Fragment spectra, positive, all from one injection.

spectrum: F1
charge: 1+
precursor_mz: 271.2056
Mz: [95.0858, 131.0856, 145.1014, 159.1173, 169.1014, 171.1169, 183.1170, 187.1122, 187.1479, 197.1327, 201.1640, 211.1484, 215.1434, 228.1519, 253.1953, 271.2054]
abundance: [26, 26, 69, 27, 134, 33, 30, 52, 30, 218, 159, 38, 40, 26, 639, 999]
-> Composition C19H27O+; not identified further. Confidence 1.00. Retention 673 s.

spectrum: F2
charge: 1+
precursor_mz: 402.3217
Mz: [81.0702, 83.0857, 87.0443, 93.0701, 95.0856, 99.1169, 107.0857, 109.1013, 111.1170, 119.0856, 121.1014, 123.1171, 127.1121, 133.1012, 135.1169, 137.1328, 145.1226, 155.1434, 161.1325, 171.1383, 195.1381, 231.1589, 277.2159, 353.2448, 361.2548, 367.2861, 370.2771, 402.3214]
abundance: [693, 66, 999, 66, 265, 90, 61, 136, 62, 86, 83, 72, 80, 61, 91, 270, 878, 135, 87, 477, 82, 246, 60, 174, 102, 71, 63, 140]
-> Fragment formulas: 145.1226 C8H17O2+, 87.0443 C4H7O2+. Likely formula C22H40O5 ([M+NH4]+, ion C22H44NO5+). Confidence 0.99. Retention 674 s.

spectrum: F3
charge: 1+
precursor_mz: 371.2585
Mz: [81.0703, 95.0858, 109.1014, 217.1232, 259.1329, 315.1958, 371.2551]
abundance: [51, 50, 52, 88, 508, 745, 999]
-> Unassigned. Retention 674 s.

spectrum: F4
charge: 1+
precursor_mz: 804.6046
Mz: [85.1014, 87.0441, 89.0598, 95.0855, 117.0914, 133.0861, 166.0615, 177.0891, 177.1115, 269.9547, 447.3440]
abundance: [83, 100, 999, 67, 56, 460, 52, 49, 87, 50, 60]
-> Likely formula C40H82O14 ([M+NH4]+, ion C40H86NO14+). Confidence 0.91. Retention 675 s.
Structure candidates for C40H82O14 [M+NH4]+, most likely first: CCCCCCCCCCCCCCOCCOCCOCCOCCOCCOCCOCCOCCOCCOCCOCCOCCOCCO (49%); something else (51%)

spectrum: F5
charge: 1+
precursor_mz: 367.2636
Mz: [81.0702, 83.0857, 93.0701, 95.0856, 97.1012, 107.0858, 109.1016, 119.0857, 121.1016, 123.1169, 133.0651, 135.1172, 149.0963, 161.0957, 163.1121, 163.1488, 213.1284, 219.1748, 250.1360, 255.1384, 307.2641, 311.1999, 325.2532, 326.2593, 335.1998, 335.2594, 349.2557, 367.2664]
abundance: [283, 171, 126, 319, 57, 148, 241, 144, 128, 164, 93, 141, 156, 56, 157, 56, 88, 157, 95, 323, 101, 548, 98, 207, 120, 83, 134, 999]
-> Unknown. Retention 675 s.

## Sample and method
Source given for the study: environmental samples
Acquired on: Q-Exactive
Preparation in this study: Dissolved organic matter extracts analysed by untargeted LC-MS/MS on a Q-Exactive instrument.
Method: Q-Exactive LC-MS/MS
Material: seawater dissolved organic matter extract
Dataset: DOM Scripps Pier - 02162016
Accession: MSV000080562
